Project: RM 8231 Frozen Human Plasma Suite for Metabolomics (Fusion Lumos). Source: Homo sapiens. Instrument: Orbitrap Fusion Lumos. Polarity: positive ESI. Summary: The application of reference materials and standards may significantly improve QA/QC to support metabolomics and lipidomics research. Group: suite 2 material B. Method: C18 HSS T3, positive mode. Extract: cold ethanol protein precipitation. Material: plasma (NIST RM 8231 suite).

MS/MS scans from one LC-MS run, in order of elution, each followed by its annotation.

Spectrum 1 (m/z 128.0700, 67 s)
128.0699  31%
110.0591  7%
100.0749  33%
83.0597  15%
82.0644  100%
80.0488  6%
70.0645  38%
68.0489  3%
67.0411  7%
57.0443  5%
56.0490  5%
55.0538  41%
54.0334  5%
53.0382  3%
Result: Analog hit: N-Methylvaline | CNC(C(=O)O)C(C)C | [M+H]+ | delta -4.0313 | -H4. (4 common, 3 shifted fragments) Formula C6H9NO2, [M+H]+. The scaffold is a hypothesis.
Peak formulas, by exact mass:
  53.0382 C4H5+ (C2H5NO2 lost)
  55.0538 C4H7+ (C2H3NO2 lost)
  56.0490 C3H6N+ (C3H4O2 lost)
  70.0645 C4H8N+ (C2H2O2 lost)
  82.0644 C5H8N+ (CH2O2 lost)
  128.0699 C6H10NO2+ (precursor)

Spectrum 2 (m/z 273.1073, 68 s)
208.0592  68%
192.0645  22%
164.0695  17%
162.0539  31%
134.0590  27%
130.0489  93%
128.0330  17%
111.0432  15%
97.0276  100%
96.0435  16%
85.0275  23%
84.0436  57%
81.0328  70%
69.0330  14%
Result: Composition C11H17N2O6+; not identified further. Likely class: Carboxylic acids and derivatives.
Peak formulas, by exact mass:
  69.0330 C4H5O+
  81.0328 C5H5O+ (C6H12N2O5 lost)
  84.0436 C4H6NO+ (C7H11NO5 lost)
  85.0275 C4H5O2+ (C7H12N2O4 lost)
  96.0435 C5H6NO+ (C6H11NO5 lost)
  97.0276 C5H5O2+ (C6H12N2O4 lost)
  111.0432 C6H7O2+ (C5H10N2O4 lost)
  128.0330 C5H6NO3+ (C6H11NO3 lost)
  130.0489 C5H8NO3+ (C6H9NO3 lost)
  134.0590 C8H8NO+ (C3H9NO5 lost)
  162.0539 C9H8NO2+ (C2H9NO4 lost)
  164.0695 C9H10NO2+ (C2H7NO4 lost)
  192.0645 C10H10NO3+ (CH7NO3 lost)
  208.0592 C10H10NO4+ (CH7NO2 lost)

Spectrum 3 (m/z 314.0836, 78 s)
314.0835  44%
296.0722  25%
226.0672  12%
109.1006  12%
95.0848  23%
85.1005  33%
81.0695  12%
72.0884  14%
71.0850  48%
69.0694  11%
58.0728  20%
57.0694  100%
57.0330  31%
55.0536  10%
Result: Composition C11H17NNaO8+; not identified further. This ion alone may not settle the call.
Peak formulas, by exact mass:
  55.0536 C4H7+
  57.0330 C3H5O+
  57.0694 C4H9+
  69.0694 C5H9+
  71.0850 C5H11+
  81.0695 C6H9+
  85.1005 C6H13+
  95.0848 C7H11+
  109.1006 C8H13+
  226.0672 C8H13NNaO5+ (C3H4O3 lost)
  296.0722 C11H15NNaO7+ (H2O lost)
  314.0835 C11H17NNaO8+ (precursor)

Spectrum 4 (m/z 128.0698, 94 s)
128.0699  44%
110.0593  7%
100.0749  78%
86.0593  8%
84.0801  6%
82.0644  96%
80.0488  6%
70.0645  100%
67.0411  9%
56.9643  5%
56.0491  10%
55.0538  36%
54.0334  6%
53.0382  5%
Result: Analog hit: 4-Hydroxy-2,5-Dimethylfuran-3(2h)-One | CC1=C(O)C(=O)C(C)O1 | [M+H]+ | delta -0.9840 | +HN -O. 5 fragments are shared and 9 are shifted. So [M+H]+ of C6H9NO2. The formula is firmer than the structure.
Peak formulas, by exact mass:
  54.0334 C3H4N+ (C3H6O2 lost)
  55.0538 C4H7+ (C2H3NO2 lost)
  56.0491 C3H6N+ (C3H4O2 lost)
  70.0645 C4H8N+ (C2H2O2 lost)
  82.0644 C5H8N+ (CH2O2 lost)
  84.0801 C5H10N+ (CO2 lost)
  86.0593 C4H8NO+ (C2H2O lost)
  100.0749 C5H10NO+ (CO lost)
  110.0593 C6H8NO+ (H2O lost)
  128.0699 C6H10NO2+ (precursor)

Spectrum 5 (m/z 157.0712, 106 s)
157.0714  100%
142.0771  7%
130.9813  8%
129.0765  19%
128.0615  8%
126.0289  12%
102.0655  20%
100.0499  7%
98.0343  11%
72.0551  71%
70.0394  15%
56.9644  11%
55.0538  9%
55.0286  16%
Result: Composition C5H9N4O2+; not identified further. May be an in-source fragment.
Peak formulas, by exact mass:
  55.0286 C2H3N2+ (C3H6N2O2 lost)
  98.0343 C3H4N3O+ (C2H5NO lost)
  100.0499 C3H6N3O+ (C2H3NO lost)
  102.0655 C3H8N3O+ (C2HNO lost)
  126.0289 C4H4N3O2+ (CH5N lost)
  129.0765 C4H9N4O+ (CO lost)
  157.0714 C5H9N4O2+ (precursor)

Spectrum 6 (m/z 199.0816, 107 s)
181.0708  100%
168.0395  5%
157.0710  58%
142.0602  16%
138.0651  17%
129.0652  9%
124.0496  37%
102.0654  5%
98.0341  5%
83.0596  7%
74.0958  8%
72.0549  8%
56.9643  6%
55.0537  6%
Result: C7H11N4O3+; most likely C7H10N4O3 as [M+H]+. No structure assigned. Likely class: Organonitrogen compounds.
Ranked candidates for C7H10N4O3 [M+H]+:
  0.30 5-Acetylamino-6-amino-3-methyluracil, CC(=O)Nc1c(N)[nH]c(=O)n(C)c1=O
  0.05 6-amino-5[N-methylformylamino]-1-methyluracil, CC(=O)Nc1c(O)nc(=O)n(C)c1N
  0.04 2-hydroxy-1,7-dimethyl-3,9-dihydro-2H-purine-6,8-dione, CN1C(=O)c2c([nH]c(=O)n2C)NC1O
  0.61 something else
Peak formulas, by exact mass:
  55.0537 C4H7+ (C3H4N4O3 lost)
  83.0596 C4H7N2+ (C3H4N2O3 lost)
  98.0341 C3H4N3O+ (C4H7NO2 lost)
  102.0654 C3H8N3O+ (C4H3NO2 lost)
  124.0496 C5H6N3O+ (C2H5NO2 lost)
  129.0652 C5H9N2O2+ (C2H2N2O lost)
  138.0651 C6H8N3O+ (CH3NO2 lost)
  142.0602 C5H8N3O2+ (C2H3NO lost)
  157.0710 C5H9N4O2+ (C2H2O lost)
  168.0395 C6H6N3O3+ (CH5N lost)
  181.0708 C7H9N4O2+ (H2O lost)

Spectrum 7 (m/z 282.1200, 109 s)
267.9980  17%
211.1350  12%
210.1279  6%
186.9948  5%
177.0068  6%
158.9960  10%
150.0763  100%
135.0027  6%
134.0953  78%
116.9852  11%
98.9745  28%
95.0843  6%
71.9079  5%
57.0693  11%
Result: Composition C11H16N5O4+; not identified further.
Peak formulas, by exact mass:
  57.0693 C4H9+
  95.0843 C7H11+ (C4H5N5O4 lost)
  134.0953 C9H12N+ (C2H4N4O4 lost)
  150.0763 C6H8N5+ (C5H8O4 lost)

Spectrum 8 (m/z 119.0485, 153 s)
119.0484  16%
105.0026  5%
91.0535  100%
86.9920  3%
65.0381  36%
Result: Composition C8H7O+; not identified further. Likely class: Benzene and substituted derivatives. May be an in-source fragment.
Peak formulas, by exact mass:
  65.0381 C5H5+ (C3H2O lost)
  91.0535 C7H7+ (CO lost)
  119.0484 C8H7O+ (precursor)

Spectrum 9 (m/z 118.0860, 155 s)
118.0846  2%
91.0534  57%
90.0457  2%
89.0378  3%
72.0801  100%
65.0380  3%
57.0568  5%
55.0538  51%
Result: Composition C5H12NO2+; not identified further. Likely class: Carboxylic acids and derivatives.
Peak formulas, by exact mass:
  55.0538 C4H7+ (CH5NO2 lost)
  72.0801 C4H10N+ (CH2O2 lost)
  118.0846 C5H12NO2+ (precursor)

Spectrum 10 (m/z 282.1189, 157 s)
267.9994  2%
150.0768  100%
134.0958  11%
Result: Composition C11H16N5O4+; not identified further. Likely class: Purine nucleosides.
Peak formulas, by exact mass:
  134.0958 C9H12N+ (C2H4N4O4 lost)
  150.0768 C6H8N5+ (C5H8O4 lost)

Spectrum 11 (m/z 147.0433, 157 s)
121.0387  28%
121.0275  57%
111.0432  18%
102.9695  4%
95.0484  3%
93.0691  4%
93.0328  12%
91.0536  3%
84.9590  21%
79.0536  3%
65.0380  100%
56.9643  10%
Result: Composition C9H7O2+; not identified further.
Peak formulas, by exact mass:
  65.0380 C5H5+ (C4H2O2 lost)
  93.0328 C6H5O+ (C3H2O lost)
  121.0275 C7H5O2+ (C2H2 lost)

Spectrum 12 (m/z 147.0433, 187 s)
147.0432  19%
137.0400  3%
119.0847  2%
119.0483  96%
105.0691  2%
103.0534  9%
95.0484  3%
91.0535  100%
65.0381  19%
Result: Composition C9H7O2+; not identified further. May be an in-source fragment.
Peak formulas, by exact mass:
  65.0381 C5H5+ (C4H2O2 lost)
  91.0535 C7H7+ (C2O2 lost)
  103.0534 C8H7+ (CO2 lost)
  119.0483 C8H7O+ (CO lost)
  147.0432 C9H7O2+ (precursor)

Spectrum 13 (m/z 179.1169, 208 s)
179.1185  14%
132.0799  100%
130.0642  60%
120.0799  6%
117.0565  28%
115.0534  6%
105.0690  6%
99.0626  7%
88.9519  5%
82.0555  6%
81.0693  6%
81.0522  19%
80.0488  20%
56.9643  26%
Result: Composition C10H15N2O+; not identified further.
Peak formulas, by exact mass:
  80.0488 C5H6N+ (C5H9NO lost)
  81.0693 C6H9+ (C4H6N2O lost)
  105.0690 C8H9+ (C2H6N2O lost)
  115.0534 C9H7+ (CH8N2O lost)
  117.0565 C8H7N+•
  120.0799 C8H10N+ (C2H5NO lost)
  130.0642 C9H8N+ (CH7NO lost)
  132.0799 C9H10N+ (CH5NO lost)
  179.1185 C10H15N2O+ (precursor)

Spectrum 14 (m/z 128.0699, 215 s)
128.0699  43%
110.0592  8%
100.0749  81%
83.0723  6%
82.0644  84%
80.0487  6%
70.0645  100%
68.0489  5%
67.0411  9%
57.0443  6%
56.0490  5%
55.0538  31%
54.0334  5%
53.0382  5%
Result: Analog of 4-Hydroxy-2,5-Dimethylfuran-3(2h)-One (CC1=C(O)C(=O)C(C)O1); mass difference -0.9840, +HN -O. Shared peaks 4, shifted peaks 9. Ion C6H10NO2+, neutral C6H9NO2. The scaffold is a hypothesis.
Peak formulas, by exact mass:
  54.0334 C3H4N+ (C3H6O2 lost)
  55.0538 C4H7+ (C2H3NO2 lost)
  56.0490 C3H6N+ (C3H4O2 lost)
  70.0645 C4H8N+ (C2H2O2 lost)
  82.0644 C5H8N+ (CH2O2 lost)
  100.0749 C5H10NO+ (CO lost)
  110.0592 C6H8NO+ (H2O lost)
  128.0699 C6H10NO2+ (precursor)

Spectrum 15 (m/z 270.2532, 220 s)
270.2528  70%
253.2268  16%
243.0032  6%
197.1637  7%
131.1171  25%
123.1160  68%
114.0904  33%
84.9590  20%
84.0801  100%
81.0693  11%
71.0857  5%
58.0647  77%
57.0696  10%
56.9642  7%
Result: C15H32N3O+; most likely C15H31N3O as [M+H]+. No structure assigned.
Ranked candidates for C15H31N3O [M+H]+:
  0.28 6-amino-N-(2,2,6,6-tetramethylpiperidin-4-yl)hexanamide, CC1(C)CC(NC(=O)CCCCCN)CC(C)(C)N1
  0.72 something else
Peak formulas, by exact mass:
  57.0696 C4H9+
  58.0647 C3H8N+
  71.0857 C5H11+ (C10H21N3O lost)
  81.0693 C6H9+ (C9H23N3O lost)
  84.0801 C5H10N+ (C10H22N2O lost)
  114.0904 C6H12NO+ (C9H20N2 lost)
  123.1160 C9H15+ (C6H17N3O lost)
  131.1171 C6H15N2O+ (C9H17N lost)
  197.1637 C11H21N2O+ (C4H11N lost)
  270.2528 C15H32N3O+ (precursor)

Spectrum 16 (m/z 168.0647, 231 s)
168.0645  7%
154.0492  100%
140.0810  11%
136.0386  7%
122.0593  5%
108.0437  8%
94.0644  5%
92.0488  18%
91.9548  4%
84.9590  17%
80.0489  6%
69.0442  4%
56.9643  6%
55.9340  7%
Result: C8H10NO3+; most likely C8H9NO3 as [M+H]+. No structure assigned. Likely class: Pyridines and derivatives.
Peak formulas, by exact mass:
  80.0489 C5H6N+ (C3H4O3 lost)
  92.0488 C6H6N+ (C2H4O3 lost)
  94.0644 C6H8N+ (C2H2O3 lost)
  108.0437 C6H6NO+ (C2H4O2 lost)
  122.0593 C7H8NO+ (CH2O2 lost)
  136.0386 C7H6NO2+ (CH4O lost)
  154.0492 C7H8NO3+ (CH2 lost)
  168.0645 C8H10NO3+ (precursor)

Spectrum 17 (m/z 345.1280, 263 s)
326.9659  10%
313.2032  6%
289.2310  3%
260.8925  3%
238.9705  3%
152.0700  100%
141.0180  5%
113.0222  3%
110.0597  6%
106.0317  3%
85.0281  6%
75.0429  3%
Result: Acetaminophen glucuronide, CC(=O)Nc1ccc(OC2OC(C(=O)O)C(O)C(O)C2O)cc1 or a close isomer (C14H17NO8, [M+NH4]+).
Ranked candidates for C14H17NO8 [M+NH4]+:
  0.93 Acetaminophen glucuronide, CC(=O)Nc1ccc(OC2OC(C(=O)O)C(O)C(O)C2O)cc1
  0.07 something else
Peak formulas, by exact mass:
  85.0281 C4H5O2+
  110.0597 C6H8NO+
  141.0180 C6H5O4+
  152.0700 C8H10NO2+ (C6H11NO6 lost)

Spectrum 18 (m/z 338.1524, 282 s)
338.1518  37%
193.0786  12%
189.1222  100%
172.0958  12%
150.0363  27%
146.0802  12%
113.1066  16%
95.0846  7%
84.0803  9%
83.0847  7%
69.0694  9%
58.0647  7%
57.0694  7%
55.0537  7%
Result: C16H24N3O3S+; most likely C16H23N3O3S as [M+H]+. No structure assigned.
Peak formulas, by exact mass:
  55.0537 C4H7+
  57.0694 C4H9+
  58.0647 C3H8N+
  69.0694 C5H9+
  83.0847 C6H11+
  84.0803 C5H10N+
  95.0846 C7H11+
  113.1066 C6H13N2+
  146.0802 C6H12NO3+ (C10H12N2S lost)
  150.0363 C8H8NS+ (C8H16N2O3 lost)
  172.0958 C8H14NO3+ (C8H10N2S lost)
  189.1222 C8H17N2O3+ (C8H7NS lost)
  193.0786 C10H13N2S+ (C6H11NO3 lost)
  338.1518 C16H24N3O3S+ (precursor)

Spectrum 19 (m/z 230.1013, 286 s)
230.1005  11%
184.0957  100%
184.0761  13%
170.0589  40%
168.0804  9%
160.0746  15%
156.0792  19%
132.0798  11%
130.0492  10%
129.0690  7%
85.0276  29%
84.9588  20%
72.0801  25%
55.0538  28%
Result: Composition C10H16NO5+; not identified further.
Ranked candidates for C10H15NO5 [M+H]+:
  0.53 CC(C)C(NC(=O)C1=COCCO1)C(=O)O
  0.03 CC(C)C(NC(=O)C1CCC(=O)O1)C(=O)O (in silico)
  0.44 something else
Peak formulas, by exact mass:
  55.0538 C4H7+ (C6H9NO5 lost)
  72.0801 C4H10N+ (C6H6O5 lost)
  85.0276 C4H5O2+ (C6H11NO3 lost)
  130.0492 C5H8NO3+ (C5H8O2 lost)
  132.0798 C9H10N+ (CH6O5 lost)
  184.0957 C9H14NO3+ (CH2O2 lost)
  230.1005 C10H16NO5+ (precursor)

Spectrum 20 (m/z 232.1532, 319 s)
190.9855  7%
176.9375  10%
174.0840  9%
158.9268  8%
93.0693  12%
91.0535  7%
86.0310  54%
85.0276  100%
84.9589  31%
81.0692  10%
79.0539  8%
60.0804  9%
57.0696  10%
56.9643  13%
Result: Composition C11H22NO4+; not identified further.
Peak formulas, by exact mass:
  57.0696 C4H9+ (C7H13NO4 lost)
  60.0804 C3H10N+ (C8H12O4 lost)
  79.0539 C6H7+ (C5H15NO4 lost)
  81.0692 C6H9+ (C5H13NO4 lost)
  85.0276 C4H5O2+ (C7H17NO2 lost)
  91.0535 C7H7+ (C4H15NO4 lost)
  93.0693 C7H9+ (C4H13NO4 lost)

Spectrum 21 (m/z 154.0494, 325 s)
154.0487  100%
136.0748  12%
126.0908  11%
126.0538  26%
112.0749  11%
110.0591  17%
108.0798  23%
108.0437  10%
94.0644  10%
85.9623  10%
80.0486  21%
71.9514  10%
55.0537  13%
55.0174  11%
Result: Composition C7H8NO3+; not identified further.
Peak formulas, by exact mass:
  55.0174 C3H3O+ (C4H5NO2 lost)
  55.0537 C4H7+ (C3HNO3 lost)
  80.0486 C5H6N+ (C2H2O3 lost)
  108.0437 C6H6NO+ (CH2O2 lost)
  110.0591 C6H8NO+ (CO2 lost)
  126.0538 C6H8NO2+ (CO lost)
  154.0487 C7H8NO3+ (precursor)

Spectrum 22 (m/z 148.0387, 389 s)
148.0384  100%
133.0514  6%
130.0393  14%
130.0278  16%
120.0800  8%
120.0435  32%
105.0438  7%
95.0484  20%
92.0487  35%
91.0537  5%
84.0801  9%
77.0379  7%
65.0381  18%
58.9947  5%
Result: C8H6NO2+; most likely C8H5NO2 as [M+H]+. No structure assigned.
Ranked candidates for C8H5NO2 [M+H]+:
  0.29 Isatin, O=C1C(O)=Nc2ccccc21
  0.08 Phthalimide, O=C1N=C(O)c2ccccc21
  0.63 something else
Peak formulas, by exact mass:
  65.0381 C5H5+ (C3HNO2 lost)
  77.0379 C6H5+ (C2HNO2 lost)
  92.0487 C6H6N+ (C2O2 lost)
  120.0435 C7H6NO+ (CO lost)
  148.0384 C8H6NO2+ (precursor)

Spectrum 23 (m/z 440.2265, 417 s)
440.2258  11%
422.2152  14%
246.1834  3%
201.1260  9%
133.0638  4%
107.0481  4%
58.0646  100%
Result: Composition C22H34NO8+; not identified further.
Peak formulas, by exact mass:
  58.0646 C3H8N+
  107.0481 C7H7O+
  201.1260 C14H17O+
  422.2152 C22H32NO7+ (H2O lost)
  440.2258 C22H34NO8+ (precursor)

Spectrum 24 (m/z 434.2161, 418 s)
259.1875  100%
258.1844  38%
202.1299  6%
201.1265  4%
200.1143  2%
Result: Composition C23H32NO7+; not identified further.
Peak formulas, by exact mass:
  259.1875 C14H27O4+ (C9H5NO3 lost)

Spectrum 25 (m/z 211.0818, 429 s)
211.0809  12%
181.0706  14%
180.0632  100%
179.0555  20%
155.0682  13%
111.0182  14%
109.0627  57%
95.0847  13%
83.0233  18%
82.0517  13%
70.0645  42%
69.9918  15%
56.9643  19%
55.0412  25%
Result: C8H11N4O3+; most likely C8H10N4O3 as [M+H]+. No structure assigned.
Peak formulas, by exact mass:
  69.9918 C2NO2+ (C6H11N3O lost)
  70.0645 C4H8N+ (C4H3N3O3 lost)
  83.0233 C3H3N2O+ (C5H8N2O2 lost)
  109.0627 C5H7N3+•
  111.0182 C4H3N2O2+ (C4H8N2O lost)
  179.0555 C7H7N4O2+ (CH4O lost)
  180.0632 C7H8N4O2+•
  181.0706 C7H9N4O2+ (CH2O lost)
  211.0809 C8H11N4O3+ (precursor)

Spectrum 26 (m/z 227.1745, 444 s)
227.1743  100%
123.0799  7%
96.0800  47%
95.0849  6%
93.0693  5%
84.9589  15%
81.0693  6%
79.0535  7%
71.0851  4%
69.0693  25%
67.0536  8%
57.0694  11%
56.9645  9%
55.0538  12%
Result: Composition C12H23N2O2+; not identified further.
Peak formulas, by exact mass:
  55.0538 C4H7+ (C8H16N2O2 lost)
  57.0694 C4H9+ (C8H14N2O2 lost)
  67.0536 C5H7+ (C7H16N2O2 lost)
  69.0693 C5H9+ (C7H14N2O2 lost)
  71.0851 C5H11+ (C7H12N2O2 lost)
  79.0535 C6H7+ (C6H16N2O2 lost)
  81.0693 C6H9+ (C6H14N2O2 lost)
  93.0693 C7H9+ (C5H14N2O2 lost)
  95.0849 C7H11+ (C5H12N2O2 lost)
  96.0800 C6H10N+ (C6H13NO2 lost)
  123.0799 C8H11O+ (C4H12N2O lost)
  227.1743 C12H23N2O2+ (precursor)

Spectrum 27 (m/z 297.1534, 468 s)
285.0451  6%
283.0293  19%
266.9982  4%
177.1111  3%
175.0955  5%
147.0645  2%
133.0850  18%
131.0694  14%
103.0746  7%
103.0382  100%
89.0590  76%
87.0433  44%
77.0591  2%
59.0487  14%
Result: C12H25O8+; most likely C12H24O8 as [M+H]+. No structure assigned.
Peak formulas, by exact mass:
  59.0487 C3H7O+
  87.0433 C4H7O2+
  89.0590 C4H9O2+
  103.0382 C4H7O3+ (C8H18O5 lost)
  103.0746 C5H11O2+ (C7H14O6 lost)
  131.0694 C6H11O3+ (C6H14O5 lost)
  133.0850 C6H13O3+ (C6H12O5 lost)
  175.0955 C8H15O4+ (C4H10O4 lost)

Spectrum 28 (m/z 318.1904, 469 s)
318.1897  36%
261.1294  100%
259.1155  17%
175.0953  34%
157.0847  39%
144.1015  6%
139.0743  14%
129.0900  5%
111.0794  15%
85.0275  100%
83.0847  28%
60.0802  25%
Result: Level 3: CAR 8:1;O2 | C15H27NO6 | [M+H]+. The places of the oxygens and of any double bond are not determined.
Peak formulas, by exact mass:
  60.0802 C3H10N+
  83.0847 C6H11+
  85.0275 C4H5O2+
  111.0794 C7H11O+
  129.0900 C7H13O2+ (C8H15NO4 lost)
  139.0743 C8H11O2+ (C7H17NO4 lost)
  144.1015 C7H14NO2+ (C8H14O4 lost)
  157.0847 C8H13O3+ (C7H15NO3 lost)
  175.0953 C8H15O4+ (C7H13NO2 lost)
  259.1155 C12H19O6+ (C3H9N lost)
  318.1897 C15H28NO6+ (precursor)

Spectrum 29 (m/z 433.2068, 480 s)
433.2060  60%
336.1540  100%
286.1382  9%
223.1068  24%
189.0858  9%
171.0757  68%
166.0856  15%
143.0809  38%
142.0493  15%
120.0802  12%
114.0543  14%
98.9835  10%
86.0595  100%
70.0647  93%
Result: C21H29N4O6+; most likely C21H28N4O6 as [M+H]+. No structure assigned.
Ranked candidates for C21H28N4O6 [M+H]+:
  0.21 O=C(CNC(=O)C1CC(O)CN1C(=O)C1CCCN1)NC(Cc1ccccc1)C(=O)O (in silico)
  0.79 something else
Peak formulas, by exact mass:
  70.0647 C4H8N+
  86.0595 C4H8NO+
  114.0543 C5H8NO2+
  120.0802 C8H10N+
  142.0493 C6H8NO3+
  143.0809 C6H11N2O2+
  166.0856 C9H12NO2+
  171.0757 C7H11N2O3+
  189.0858 C7H13N2O4+
  223.1068 C11H15N2O3+
  286.1382 C12H20N3O5+ (C9H9NO lost)
  433.2060 C21H29N4O6+ (precursor)

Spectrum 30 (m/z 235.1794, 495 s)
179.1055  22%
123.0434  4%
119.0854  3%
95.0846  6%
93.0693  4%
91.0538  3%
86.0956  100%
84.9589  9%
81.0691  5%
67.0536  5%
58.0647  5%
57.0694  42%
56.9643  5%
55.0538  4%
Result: C14H23N2O+; most likely C14H22N2O as [M+H]+. No structure assigned.
Peak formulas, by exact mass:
  55.0538 C4H7+ (C10H16N2O lost)
  57.0694 C4H9+ (C10H14N2O lost)
  58.0647 C3H8N+ (C11H15NO lost)
  67.0536 C5H7+ (C9H16N2O lost)
  81.0691 C6H9+ (C8H14N2O lost)
  86.0956 C5H12N+ (C9H11NO lost)
  95.0846 C7H11+ (C7H12N2O lost)
